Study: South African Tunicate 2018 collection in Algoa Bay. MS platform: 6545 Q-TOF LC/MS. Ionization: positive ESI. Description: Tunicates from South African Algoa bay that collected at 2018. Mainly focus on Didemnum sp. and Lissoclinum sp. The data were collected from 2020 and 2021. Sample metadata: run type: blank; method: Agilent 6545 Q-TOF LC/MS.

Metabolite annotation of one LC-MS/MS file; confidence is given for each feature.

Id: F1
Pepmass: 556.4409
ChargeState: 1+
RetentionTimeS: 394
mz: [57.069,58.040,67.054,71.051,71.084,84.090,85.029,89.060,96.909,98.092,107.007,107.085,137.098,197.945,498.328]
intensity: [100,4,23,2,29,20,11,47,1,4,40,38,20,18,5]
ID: C28H62NO9+; most likely C28H58O9 as [M+NH4]+. No structure assigned.
Fragment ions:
  107.085 = C8H11+
  89.060 = C4H9O2+
  85.029 = C4H5O2+
  67.054 = C5H7+
  57.069 = C4H9+
Structure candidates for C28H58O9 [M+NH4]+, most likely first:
  Octaethylene glycol monododecyl ether, CCCCCCCCCCCCOCCOCCOCCOCCOCCOCCOCCOCCO: 0.45
  CCCCCCOCCOCCOCCOCCOCCOCCOCCOCCOCCCCCC: 0.05
  other: 0.50

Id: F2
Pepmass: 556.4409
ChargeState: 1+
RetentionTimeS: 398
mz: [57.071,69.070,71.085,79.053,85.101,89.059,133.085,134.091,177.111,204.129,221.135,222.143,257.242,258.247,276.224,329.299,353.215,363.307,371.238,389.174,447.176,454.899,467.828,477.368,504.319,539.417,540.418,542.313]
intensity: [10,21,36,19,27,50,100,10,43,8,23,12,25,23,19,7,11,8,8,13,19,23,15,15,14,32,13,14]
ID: C28H62NO9+; most likely C28H58O9 as [M+NH4]+. No structure assigned. Likely class: Organooxygen compounds.
Fragment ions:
  539.417 = C28H59O9+ loss of NH3
  177.111 = C8H17O4+
  133.085 = C6H13O3+
  89.059 = C4H9O2+
  85.101 = C6H13+
  71.085 = C5H11+
  69.070 = C5H9+
Structure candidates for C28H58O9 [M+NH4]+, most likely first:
  Octaethylene glycol monododecyl ether, CCCCCCCCCCCCOCCOCCOCCOCCOCCOCCOCCOCCO: 0.50
  CCCCCCOCCOCCOCCOCCOCCOCCOCCOCCOCCCCCC: 0.05
  other: 0.45

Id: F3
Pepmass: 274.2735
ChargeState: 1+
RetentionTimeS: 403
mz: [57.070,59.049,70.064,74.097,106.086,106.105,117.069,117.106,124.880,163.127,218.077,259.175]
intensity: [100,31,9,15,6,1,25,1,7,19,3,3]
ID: The ion is C16H36NO2+.
Fragment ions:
  106.086 = C4H12NO2+
  70.064 = C4H8N+
  59.049 = C3H7O+
  57.070 = C4H9+
Structure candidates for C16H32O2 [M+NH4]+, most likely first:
  Dodecyl isobutyrate, CCCCCCCCCCCCOC(=O)C(C)C: 0.28
  other: 0.72

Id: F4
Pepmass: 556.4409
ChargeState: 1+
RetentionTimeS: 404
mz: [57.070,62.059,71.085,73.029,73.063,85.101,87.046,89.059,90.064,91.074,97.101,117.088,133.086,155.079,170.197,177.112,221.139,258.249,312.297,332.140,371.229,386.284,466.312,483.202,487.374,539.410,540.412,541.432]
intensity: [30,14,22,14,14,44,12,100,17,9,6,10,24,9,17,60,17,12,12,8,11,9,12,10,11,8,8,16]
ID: C28H62NO9+; most likely C28H58O9 as [M+NH4]+. No structure assigned. Likely class: Organooxygen compounds.
Fragment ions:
  540.412 = C27H58NO9+ loss of CH4
  371.229 = C16H35O9+
  221.139 = C10H21O5+
  177.112 = C8H17O4+
  133.086 = C6H13O3+
  97.101 = C7H13+
  91.074 = C4H11O2+
  89.059 = C4H9O2+
  85.101 = C6H13+
  73.029 = C3H5O2+
  71.085 = C5H11+
  57.070 = C4H9+
Structure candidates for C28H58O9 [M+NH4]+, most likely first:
  Octaethylene glycol monododecyl ether, CCCCCCCCCCCCOCCOCCOCCOCCOCCOCCOCCOCCO: 0.50
  CCCCCCOCCOCCOCCOCCOCCOCCOCCOCCOCCCCCC: 0.03
  other: 0.47

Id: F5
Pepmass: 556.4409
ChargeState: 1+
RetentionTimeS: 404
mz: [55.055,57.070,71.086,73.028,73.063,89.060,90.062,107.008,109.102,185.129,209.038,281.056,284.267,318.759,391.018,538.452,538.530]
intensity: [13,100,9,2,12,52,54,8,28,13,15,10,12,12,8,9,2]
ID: C28H62NO9+; most likely C28H58O9 as [M+NH4]+. No structure assigned. Likely class: Organooxygen compounds.
Fragment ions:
  109.102 = C8H13+
  89.060 = C4H9O2+
  71.086 = C5H11+
  57.070 = C4H9+
  55.055 = C4H7+
Structure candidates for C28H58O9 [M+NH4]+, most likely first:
  Octaethylene glycol monododecyl ether, CCCCCCCCCCCCOCCOCCOCCOCCOCCOCCOCCOCCO: 0.45
  CCCCCCCCOCCOCCOCCOCCOCCOCCOCCOCCOCCCC: 0.06
  CCCCCCOCCOCCOCCOCCOCCOCCOCCOCCOCCCCCC: 0.03
  other: 0.46

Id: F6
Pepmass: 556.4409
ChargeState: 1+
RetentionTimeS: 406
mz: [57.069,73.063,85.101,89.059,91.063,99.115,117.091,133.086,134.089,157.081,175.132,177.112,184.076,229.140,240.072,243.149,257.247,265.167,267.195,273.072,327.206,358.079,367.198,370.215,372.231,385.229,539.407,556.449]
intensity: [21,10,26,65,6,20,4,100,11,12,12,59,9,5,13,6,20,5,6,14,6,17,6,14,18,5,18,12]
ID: C28H62NO9+; most likely C28H58O9 as [M+NH4]+. No structure assigned. Likely class: Organooxygen compounds.
Fragment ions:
  267.195 = C16H27O3+
  257.247 = C16H33O2+
  177.112 = C8H17O4+
  133.086 = C6H13O3+
  117.091 = C6H13O2+
  89.059 = C4H9O2+
  85.101 = C6H13+
  57.069 = C4H9+
Structure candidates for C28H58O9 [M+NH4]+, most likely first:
  Octaethylene glycol monododecyl ether, CCCCCCCCCCCCOCCOCCOCCOCCOCCOCCOCCOCCO: 0.50
  CCCCCCOCCOCCOCCOCCOCCOCCOCCOCCOCCCCCC: 0.05
  other: 0.45

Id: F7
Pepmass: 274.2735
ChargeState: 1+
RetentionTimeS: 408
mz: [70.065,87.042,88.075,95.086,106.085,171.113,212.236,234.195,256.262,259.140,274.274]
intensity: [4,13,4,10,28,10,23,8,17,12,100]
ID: The ion is C16H36NO2+.
Fragment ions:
  274.274 = C16H36NO2+ (precursor)
  256.262 = C16H34NO+ loss of H2O
  212.236 = C14H30N+ loss of C2H6O2
  106.085 = C4H12NO2+
  95.086 = C7H11+
  88.075 = C4H10NO+
  70.065 = C4H8N+
Structure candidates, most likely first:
  Palmitic acid, CCCCCCCCCCCCCCCC(=O)O as [M+NH4]+: 0.30
  Lauryldiethanolamine, CCCCCCCCCCCCN(CCO)CCO as [M+H]+: 0.17
  Methyl pentadecanoate, CCCCCCCCCCCCCCC(=O)OC as [M+NH4]+: 0.07
  other: 0.46

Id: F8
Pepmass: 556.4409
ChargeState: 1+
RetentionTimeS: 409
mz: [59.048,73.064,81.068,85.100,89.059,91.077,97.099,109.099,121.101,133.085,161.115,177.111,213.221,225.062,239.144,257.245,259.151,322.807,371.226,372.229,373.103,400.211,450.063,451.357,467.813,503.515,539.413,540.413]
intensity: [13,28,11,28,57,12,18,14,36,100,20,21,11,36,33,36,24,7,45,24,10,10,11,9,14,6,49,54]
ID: The ion is C28H62NO9+. Likely class: Organooxygen compounds.
Fragment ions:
  540.413 = C27H58NO9+ loss of CH4
  539.413 = C28H59O9+ loss of NH3
  371.226 = C16H35O9+
  213.221 = C14H29O+
  177.111 = C8H17O4+
  133.085 = C6H13O3+
  121.101 = C9H13+
  89.059 = C4H9O2+
  85.100 = C6H13+
  59.048 = C3H7O+

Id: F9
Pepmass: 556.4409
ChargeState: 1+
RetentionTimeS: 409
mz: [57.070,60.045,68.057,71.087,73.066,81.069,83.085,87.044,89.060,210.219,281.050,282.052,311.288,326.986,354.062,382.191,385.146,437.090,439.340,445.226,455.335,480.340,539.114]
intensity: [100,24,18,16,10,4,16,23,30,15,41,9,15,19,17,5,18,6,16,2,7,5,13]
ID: The ion is C28H62NO9+.
Fragment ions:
  439.340 = C26H47O5+
  89.060 = C4H9O2+
  87.044 = C4H7O2+
  83.085 = C6H11+
  57.070 = C4H9+

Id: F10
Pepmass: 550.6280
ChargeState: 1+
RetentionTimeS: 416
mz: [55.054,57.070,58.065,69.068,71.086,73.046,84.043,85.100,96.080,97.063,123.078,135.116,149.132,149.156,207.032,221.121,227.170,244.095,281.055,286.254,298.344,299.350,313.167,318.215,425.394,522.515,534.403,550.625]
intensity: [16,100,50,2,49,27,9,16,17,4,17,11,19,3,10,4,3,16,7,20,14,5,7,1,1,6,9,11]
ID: The ion is C38H80N+. Likely class: Organonitrogen compounds.
Fragment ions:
  550.625 = C38H80N+ (precursor)
  85.100 = C6H13+
  71.086 = C5H11+
  58.065 = C3H8N+
  57.070 = C4H9+
  55.054 = C4H7+

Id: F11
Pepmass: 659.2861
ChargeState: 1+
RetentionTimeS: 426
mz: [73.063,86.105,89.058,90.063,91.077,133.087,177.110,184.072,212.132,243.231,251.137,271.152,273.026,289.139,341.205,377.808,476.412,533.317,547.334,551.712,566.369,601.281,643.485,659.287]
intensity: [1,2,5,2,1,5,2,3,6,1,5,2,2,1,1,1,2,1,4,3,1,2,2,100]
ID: Unassigned.

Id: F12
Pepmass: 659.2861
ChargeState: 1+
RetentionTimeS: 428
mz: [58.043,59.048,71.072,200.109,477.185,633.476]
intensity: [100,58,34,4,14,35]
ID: Unknown.

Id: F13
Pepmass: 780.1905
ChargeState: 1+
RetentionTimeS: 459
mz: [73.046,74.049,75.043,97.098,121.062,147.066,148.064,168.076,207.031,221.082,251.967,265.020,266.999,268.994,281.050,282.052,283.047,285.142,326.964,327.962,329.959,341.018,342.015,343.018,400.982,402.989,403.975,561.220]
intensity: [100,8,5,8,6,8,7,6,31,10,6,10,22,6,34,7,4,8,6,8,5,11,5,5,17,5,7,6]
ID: No annotation.

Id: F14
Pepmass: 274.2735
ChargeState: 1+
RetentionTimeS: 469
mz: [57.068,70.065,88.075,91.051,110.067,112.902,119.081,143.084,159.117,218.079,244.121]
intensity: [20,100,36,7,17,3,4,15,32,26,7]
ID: C16H36NO2+; most likely C16H35NO2 as [M+H]+. No structure assigned.
Fragment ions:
  88.075 = C4H10NO+
  70.065 = C4H8N+
Structure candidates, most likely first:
  Lauryldiethanolamine, CCCCCCCCCCCCN(CCO)CCO as [M+H]+: 0.47
  Palmitic acid, CCCCCCCCCCCCCCCC(=O)O as [M+NH4]+: 0.17
  other: 0.36

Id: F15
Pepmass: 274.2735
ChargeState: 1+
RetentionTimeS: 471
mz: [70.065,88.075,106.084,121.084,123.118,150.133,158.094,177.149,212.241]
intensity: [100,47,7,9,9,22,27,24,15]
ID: C16H36NO2+; most likely C16H35NO2 as [M+H]+. No structure assigned.
Fragment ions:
  88.075 = C4H10NO+
  70.065 = C4H8N+
Structure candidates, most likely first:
  Lauryldiethanolamine, CCCCCCCCCCCCN(CCO)CCO as [M+H]+: 0.47
  Palmitic acid, CCCCCCCCCCCCCCCC(=O)O as [M+NH4]+: 0.22
  other: 0.31

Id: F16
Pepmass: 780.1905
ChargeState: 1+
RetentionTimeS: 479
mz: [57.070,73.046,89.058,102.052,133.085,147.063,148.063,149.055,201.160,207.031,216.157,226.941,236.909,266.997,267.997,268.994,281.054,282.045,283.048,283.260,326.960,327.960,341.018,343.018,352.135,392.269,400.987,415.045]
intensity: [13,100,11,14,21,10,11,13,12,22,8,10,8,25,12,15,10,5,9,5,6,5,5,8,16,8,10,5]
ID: Not annotated.

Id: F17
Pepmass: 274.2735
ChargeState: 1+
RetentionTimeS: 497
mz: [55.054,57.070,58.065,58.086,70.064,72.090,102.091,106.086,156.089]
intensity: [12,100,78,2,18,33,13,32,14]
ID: The ion is C16H36NO2+.
Fragment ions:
  57.070 = C4H9+
  55.054 = C4H7+

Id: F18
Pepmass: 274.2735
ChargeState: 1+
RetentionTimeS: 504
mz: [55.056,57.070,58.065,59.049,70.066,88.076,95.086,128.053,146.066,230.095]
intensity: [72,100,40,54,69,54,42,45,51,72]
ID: C16H36NO2+; most likely C16H35NO2 as [M+H]+. No structure assigned.
Fragment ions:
  95.086 = C7H11+
  88.076 = C4H10NO+
  70.066 = C4H8N+
  59.049 = C3H7O+
  58.065 = C3H8N+
  57.070 = C4H9+
Structure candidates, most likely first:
  Lauryldiethanolamine, CCCCCCCCCCCCN(CCO)CCO as [M+H]+: 0.29
  Palmitic acid, CCCCCCCCCCCCCCCC(=O)O as [M+NH4]+: 0.14
  3-[decyl(3-hydroxypropyl)amino]propan-1-ol, CCCCCCCCCCN(CCCO)CCCO as [M+H]+: 0.06
  other: 0.51

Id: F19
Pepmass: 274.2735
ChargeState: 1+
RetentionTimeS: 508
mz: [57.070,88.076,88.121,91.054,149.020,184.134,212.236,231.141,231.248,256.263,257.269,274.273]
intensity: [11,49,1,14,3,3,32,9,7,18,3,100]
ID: C16H36NO2+; most likely C16H35NO2 as [M+H]+. No structure assigned.
Fragment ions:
  274.273 = C16H36NO2+ (precursor)
  256.263 = C16H34NO+ loss of H2O
  212.236 = C14H30N+ loss of C2H6O2
  88.076 = C4H10NO+
  57.070 = C4H9+
Structure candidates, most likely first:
  Lauryldiethanolamine, CCCCCCCCCCCCN(CCO)CCO as [M+H]+: 0.45
  Palmitic acid, CCCCCCCCCCCCCCCC(=O)O as [M+NH4]+: 0.05
  other: 0.50

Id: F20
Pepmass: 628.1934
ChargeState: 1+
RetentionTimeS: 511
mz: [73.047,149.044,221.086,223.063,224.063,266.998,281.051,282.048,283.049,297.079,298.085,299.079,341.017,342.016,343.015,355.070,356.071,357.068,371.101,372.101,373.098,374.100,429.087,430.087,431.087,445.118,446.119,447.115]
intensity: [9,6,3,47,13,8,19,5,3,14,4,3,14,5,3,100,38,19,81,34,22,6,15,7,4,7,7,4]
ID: Unknown.

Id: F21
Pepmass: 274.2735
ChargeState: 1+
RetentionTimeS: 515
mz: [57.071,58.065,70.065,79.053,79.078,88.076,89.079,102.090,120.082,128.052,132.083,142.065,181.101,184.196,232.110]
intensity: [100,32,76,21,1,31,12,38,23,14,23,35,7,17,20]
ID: The ion is C16H36NO2+.
Fragment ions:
  79.053 = C6H7+
  57.071 = C4H9+

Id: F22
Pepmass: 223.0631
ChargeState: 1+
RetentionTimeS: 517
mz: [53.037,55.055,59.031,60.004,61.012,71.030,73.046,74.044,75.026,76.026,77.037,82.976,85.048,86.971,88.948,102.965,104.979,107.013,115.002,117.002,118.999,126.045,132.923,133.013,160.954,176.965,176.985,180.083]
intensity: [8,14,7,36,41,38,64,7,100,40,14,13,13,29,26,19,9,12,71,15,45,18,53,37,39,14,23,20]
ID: Not annotated.
